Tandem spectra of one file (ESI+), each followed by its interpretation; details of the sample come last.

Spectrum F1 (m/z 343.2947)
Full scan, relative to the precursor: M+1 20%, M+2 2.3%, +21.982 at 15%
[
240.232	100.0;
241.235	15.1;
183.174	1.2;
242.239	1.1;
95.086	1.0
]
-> Ion formula C19H39N2O3+; adduct and structure open. Estimated probability 1.00. RT 29.9 min. CE 15.
Fragment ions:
  240.232 = C15H30NO+ loss of C4H9NO2

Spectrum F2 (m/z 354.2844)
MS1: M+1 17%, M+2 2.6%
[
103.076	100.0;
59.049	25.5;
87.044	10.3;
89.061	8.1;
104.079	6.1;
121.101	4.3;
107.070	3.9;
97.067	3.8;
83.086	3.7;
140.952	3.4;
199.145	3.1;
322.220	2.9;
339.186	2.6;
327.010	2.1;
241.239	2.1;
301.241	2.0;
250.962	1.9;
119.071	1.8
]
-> C17H40NO6+; most likely C17H36O6 as [M+NH4]+. No structure assigned. Likely class: Organooxygen compounds. Estimated probability 0.90. RT 29.7 min. CE 15.
Candidates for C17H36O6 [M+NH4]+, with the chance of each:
  CCCCOCCOCCOCOCCOCCOCCCC 42%
  not listed 58%
Fragment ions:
  59.049 = C3H7O+
  87.044 = C4H7O2+
  89.061 = C4H9O2+
  103.076 = C5H11O2+
  121.101 = C9H13+

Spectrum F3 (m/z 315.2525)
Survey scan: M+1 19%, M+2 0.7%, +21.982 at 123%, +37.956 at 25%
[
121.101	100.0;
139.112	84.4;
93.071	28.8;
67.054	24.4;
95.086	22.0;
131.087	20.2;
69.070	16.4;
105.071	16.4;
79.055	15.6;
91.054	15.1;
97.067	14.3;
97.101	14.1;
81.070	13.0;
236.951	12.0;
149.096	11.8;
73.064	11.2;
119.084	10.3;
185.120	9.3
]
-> [M+H]+ of C18H34O4. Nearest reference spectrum Dibutyl sebacate, CCCCOC(=O)CCCCCCCCC(=O)OCCCC; the fit is partial, so an isomer is as likely. RT 31.7 min. CE 15.
Fragment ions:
  67.054 = C5H7+
  69.070 = C5H9+
  73.064 = C4H9O+
  79.055 = C6H7+
  81.070 = C6H9+
  91.054 = C7H7+
  93.071 = C7H9+
  95.086 = C7H11+
  97.101 = C7H13+
  121.101 = C9H13+ loss of C9H22O4
  131.087 = C10H11+ loss of C8H24O4
  139.112 = C9H15O+ loss of C9H20O3
  149.096 = C10H13O+ loss of C8H22O3

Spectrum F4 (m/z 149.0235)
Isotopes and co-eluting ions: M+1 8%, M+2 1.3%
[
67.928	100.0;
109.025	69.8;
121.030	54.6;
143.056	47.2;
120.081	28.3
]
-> Unknown. RT 30.1 min. CE 15.

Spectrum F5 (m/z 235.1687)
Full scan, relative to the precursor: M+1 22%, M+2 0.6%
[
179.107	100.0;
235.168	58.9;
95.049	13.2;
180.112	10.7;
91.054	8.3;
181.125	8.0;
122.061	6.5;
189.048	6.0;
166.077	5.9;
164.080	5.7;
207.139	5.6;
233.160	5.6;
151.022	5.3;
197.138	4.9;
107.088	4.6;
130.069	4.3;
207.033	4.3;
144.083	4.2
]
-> Ion formula C15H23O2+; adduct and structure open. Estimated probability 0.93. RT 29.8 min. CE 15.
Fragment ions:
  91.054 = C7H7+ loss of C8H16O2
  95.049 = C6H7O+ loss of C9H16O
  179.107 = C11H15O2+ loss of C4H8
  207.139 = C13H19O2+ loss of C2H4

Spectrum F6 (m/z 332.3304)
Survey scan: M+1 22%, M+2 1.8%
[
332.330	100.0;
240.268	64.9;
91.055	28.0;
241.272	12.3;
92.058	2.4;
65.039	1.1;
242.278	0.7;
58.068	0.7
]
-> Benzyl-dimethyl-tetradecylammonium, CCCCCCCCCCCCCC[N+](C)(C)Cc1ccccc1 or a close isomer (C23H42N, [M]+). Estimated probability 0.97. RT 30.3 min. CE 15.
Candidates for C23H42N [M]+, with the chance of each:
  Benzyl-dimethyl-tetradecylammonium, CCCCCCCCCCCCCC[N+](C)(C)Cc1ccccc1 97%
  not listed 3%
Fragment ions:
  91.055 = C7H7+
  240.268 = C16H34N+ loss of C7H8
  332.330 = C23H42N+ precursor

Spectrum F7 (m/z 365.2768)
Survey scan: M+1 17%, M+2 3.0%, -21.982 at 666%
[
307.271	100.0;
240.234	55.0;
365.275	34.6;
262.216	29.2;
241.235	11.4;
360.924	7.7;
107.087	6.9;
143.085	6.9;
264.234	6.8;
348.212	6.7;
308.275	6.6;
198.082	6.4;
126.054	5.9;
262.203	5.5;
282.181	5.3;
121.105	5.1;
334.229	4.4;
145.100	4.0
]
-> Lauramidopropyl betaine, CCCCCCCCCCCC(=O)NCCC[N+](C)(C)CC(=O)[O-] or a close isomer (C19H38N2O3, [M+Na]+). Estimated probability 0.91. RT 29.9 min. CE 15.
Candidates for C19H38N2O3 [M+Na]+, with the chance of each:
  Lauramidopropyl betaine, CCCCCCCCCCCC(=O)NCCC[N+](C)(C)CC(=O)[O-] 91%
  not listed 9%
Fragment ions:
  107.087 = C8H11+
  143.085 = C11H11+
  240.234 = C15H30NO+ loss of C4H8NNaO2
  264.234 = C17H30NO+ loss of C2H8NNaO2
  365.275 = C19H38N2NaO3+ precursor

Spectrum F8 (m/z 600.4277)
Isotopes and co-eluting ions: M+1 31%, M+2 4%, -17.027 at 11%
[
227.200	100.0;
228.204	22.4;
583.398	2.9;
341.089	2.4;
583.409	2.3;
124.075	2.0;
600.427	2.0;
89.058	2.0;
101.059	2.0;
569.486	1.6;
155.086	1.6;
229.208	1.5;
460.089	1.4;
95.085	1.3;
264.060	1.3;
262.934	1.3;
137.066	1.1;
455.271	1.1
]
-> C29H62NO11+; most likely C29H58O11 as [M+NH4]+. No structure assigned. Estimated probability 0.94. RT 30.6 min. CE 15.
Candidates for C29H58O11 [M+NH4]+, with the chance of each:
  CCCCCCCCCCCC(=O)OCCOCCOCCOCCOCC(O)COCCOCCOCCO (in silico) 5%
  CCCCCCCCCCCC(=O)OCCOCC(O)COCCOCCOCCOCCOCCOCCO (in silico) 4%
  CCCCCCCCCCCC(=O)OCCOCCOCCOCCOCCOCCOCCOCC(O)CO (in silico) 3%
  CCCCCCCCCCCC(=O)OCCOCCOCCOCC(O)COCCOCCOCCOCCO (in silico) 3%
  not listed 85%
Fragment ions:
  227.200 = C14H27O2+
  600.427 = C29H62NO11+ precursor

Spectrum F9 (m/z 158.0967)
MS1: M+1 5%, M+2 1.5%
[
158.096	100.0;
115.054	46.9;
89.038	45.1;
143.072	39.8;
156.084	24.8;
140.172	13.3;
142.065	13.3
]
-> Best formula C11H11N as [M+H]+; not identified further. RT 26.0 min. CE 15.
Fragment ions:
  89.038 = C7H5+ loss of C4H7N
  115.054 = C9H7+ loss of C2H5N
  142.065 = C10H8N+ loss of CH4
  158.096 = C11H12N+ precursor

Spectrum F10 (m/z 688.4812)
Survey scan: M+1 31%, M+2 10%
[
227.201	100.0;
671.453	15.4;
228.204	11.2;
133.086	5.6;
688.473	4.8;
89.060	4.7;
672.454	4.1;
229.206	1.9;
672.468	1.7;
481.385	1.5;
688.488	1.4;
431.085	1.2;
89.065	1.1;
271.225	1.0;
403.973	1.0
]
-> C33H70NO13+; most likely C33H66O13 as [M+NH4]+. No structure assigned. Estimated probability 0.95. RT 30.7 min. CE 15.
Candidates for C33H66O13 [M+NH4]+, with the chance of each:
  CCCCCCCCCCCC(=O)OCCOCCOCCOCCOCCOCC(O)COCCOCCOCCOCCO (in silico) 9%
  CCCCCCCCCCCC(=O)OCCOCCOCCOCCOCCOCCOCCOCCOCCOCC(O)CO (in silico) 5%
  not listed 86%
Fragment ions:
  89.060 = C4H9O2+
  133.086 = C6H13O3+
  227.201 = C14H27O2+
  671.453 = C33H67O13+ loss of NH3
  688.488 = C33H70NO13+ precursor

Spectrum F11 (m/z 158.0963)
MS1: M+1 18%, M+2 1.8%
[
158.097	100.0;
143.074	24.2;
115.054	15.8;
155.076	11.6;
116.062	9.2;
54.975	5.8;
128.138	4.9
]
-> C11H12N+; most likely C11H11N as [M+H]+. No structure assigned. Estimated probability 0.98. RT 25.6 min. CE 15.
Candidates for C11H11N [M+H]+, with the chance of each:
  2,6-Dimethylquinoline, Cc1ccc2nc(C)ccc2c1 47%
  N-methylnaphthalen-1-amine, CNc1cccc2ccccc12 12%
  2,7-dimethylquinoline, Cc1ccc2ccc(C)nc2c1 6%
  not listed 35%
Fragment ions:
  115.054 = C9H7+ loss of C2H5N
  158.097 = C11H12N+ precursor

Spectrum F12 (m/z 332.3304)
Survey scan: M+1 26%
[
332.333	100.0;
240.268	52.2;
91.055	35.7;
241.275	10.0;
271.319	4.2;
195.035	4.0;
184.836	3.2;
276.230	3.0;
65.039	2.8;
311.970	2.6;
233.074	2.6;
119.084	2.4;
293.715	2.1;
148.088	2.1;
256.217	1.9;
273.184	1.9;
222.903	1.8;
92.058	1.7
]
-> Benzyl-dimethyl-tetradecylammonium, CCCCCCCCCCCCCC[N+](C)(C)Cc1ccccc1 or a close isomer (C23H42N, [M]+). Likely class: Benzene and substituted derivatives. Estimated probability 0.91. RT 30.5 min. CE 15.
Candidates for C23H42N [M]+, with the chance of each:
  Benzyl-dimethyl-tetradecylammonium, CCCCCCCCCCCCCC[N+](C)(C)Cc1ccccc1 91%
  not listed 9%
Fragment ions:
  65.039 = C5H5+
  91.055 = C7H7+
  119.084 = C9H11+
  240.268 = C16H34N+ loss of C7H8
  332.333 = C23H42N+ precursor

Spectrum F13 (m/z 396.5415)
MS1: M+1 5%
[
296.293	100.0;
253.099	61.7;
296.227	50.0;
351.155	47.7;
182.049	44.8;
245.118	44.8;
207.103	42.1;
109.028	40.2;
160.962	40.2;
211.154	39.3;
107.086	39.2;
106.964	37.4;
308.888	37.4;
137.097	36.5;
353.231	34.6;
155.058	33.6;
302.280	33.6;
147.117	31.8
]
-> Unassigned. RT 29.2 min. CE 15.

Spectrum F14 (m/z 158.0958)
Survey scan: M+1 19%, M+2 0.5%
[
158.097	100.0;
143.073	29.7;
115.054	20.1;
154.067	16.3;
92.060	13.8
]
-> C11H12N+; most likely C11H11N as [M+H]+. No structure assigned. Estimated probability 0.90. RT 25.1 min. CE 15.
Candidates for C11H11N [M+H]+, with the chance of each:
  2,6-Dimethylquinoline, Cc1ccc2nc(C)ccc2c1 26%
  not listed 74%
Fragment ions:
  115.054 = C9H7+ loss of C2H5N
  158.097 = C11H12N+ precursor

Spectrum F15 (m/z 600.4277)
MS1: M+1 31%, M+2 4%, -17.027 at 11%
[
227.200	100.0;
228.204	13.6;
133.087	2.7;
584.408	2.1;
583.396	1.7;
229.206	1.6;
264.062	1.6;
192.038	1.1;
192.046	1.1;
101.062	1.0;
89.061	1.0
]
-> C29H62NO11+; most likely C29H58O11 as [M+NH4]+. No structure assigned. Estimated probability 0.96. RT 30.6 min. CE 15.
Candidates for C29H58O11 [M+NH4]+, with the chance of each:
  CCCCCCCCCCCC(=O)OCCOCCOCCOCCOCC(O)COCCOCCOCCO (in silico) 5%
  CCCCCCCCCCCC(=O)OCCOCC(O)COCCOCCOCCOCCOCCOCCO (in silico) 4%
  CCCCCCCCCCCC(=O)OCCOCCOCCOCCOCCOCCOCCOCC(O)CO (in silico) 3%
  CCCCCCCCCCCC(=O)OCCOCCOCCOCC(O)COCCOCCOCCOCCO (in silico) 3%
  not listed 85%
Fragment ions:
  227.200 = C14H27O2+

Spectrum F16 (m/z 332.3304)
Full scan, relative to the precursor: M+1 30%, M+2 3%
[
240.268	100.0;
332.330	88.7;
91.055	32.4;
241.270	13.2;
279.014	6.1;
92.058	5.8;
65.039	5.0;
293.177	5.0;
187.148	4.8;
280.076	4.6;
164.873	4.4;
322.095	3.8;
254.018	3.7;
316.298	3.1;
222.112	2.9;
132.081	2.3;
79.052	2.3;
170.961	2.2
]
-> Benzyl-dimethyl-tetradecylammonium, CCCCCCCCCCCCCC[N+](C)(C)Cc1ccccc1 or a close isomer (C23H42N, [M]+). Estimated probability 0.92. RT 30.7 min. CE 15.
Candidates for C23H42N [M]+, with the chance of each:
  Benzyl-dimethyl-tetradecylammonium, CCCCCCCCCCCCCC[N+](C)(C)Cc1ccccc1 92%
  not listed 8%
Fragment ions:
  65.039 = C5H5+
  91.055 = C7H7+
  240.268 = C16H34N+ loss of C7H8
  332.330 = C23H42N+ precursor

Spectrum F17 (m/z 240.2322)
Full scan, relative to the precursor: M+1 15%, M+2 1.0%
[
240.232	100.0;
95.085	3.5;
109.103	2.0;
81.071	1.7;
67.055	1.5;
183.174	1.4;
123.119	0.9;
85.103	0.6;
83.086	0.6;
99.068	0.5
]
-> Ion formula probably C15H30NO+. May be an in-source fragment. Estimated probability 0.60. RT 29.9 min. CE 15.
Fragment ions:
  67.055 = C5H7+ loss of C10H23NO
  81.071 = C6H9+ loss of C9H21NO
  83.086 = C6H11+ loss of C9H19NO
  85.103 = C6H13+ loss of C9H17NO
  95.085 = C7H11+ loss of C8H19NO
  109.103 = C8H13+ loss of C7H17NO
  183.174 = C12H23O+ loss of C3H7N
  240.232 = C15H30NO+ precursor

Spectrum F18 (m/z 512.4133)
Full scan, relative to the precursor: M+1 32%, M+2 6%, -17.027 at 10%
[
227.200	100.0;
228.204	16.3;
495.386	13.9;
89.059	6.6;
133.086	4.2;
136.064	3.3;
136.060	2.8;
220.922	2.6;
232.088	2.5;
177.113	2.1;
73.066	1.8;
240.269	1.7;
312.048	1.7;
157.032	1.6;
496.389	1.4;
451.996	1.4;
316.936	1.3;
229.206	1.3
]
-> C26H58NO8+; most likely C26H54O8 as [M+NH4]+. No structure assigned. Estimated probability 0.94. RT 30.6 min. CE 15.
Candidates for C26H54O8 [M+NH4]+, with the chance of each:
  Dodecylheptaglycol, CCCCCCCCCCCCOCCOCCOCCOCCOCCOCCOCCO 49%
  not listed 51%
Fragment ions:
  89.059 = C4H9O2+
  133.086 = C6H13O3+
  227.200 = C14H27O2+
  495.386 = C26H55O8+ loss of NH3

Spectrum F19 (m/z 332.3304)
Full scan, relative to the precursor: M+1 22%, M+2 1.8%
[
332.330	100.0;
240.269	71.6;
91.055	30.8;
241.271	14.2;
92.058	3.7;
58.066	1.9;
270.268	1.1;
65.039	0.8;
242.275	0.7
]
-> Benzyl-dimethyl-tetradecylammonium, CCCCCCCCCCCCCC[N+](C)(C)Cc1ccccc1 or a close isomer (C23H42N, [M]+). Estimated probability 0.97. RT 30.3 min. CE 15.
Candidates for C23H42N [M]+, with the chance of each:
  Benzyl-dimethyl-tetradecylammonium, CCCCCCCCCCCCCC[N+](C)(C)Cc1ccccc1 97%
  not listed 3%
Fragment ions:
  91.055 = C7H7+
  240.269 = C16H34N+ loss of C7H8
  332.330 = C23H42N+ precursor

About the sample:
MS platform: Waters SYNAPT G2-S
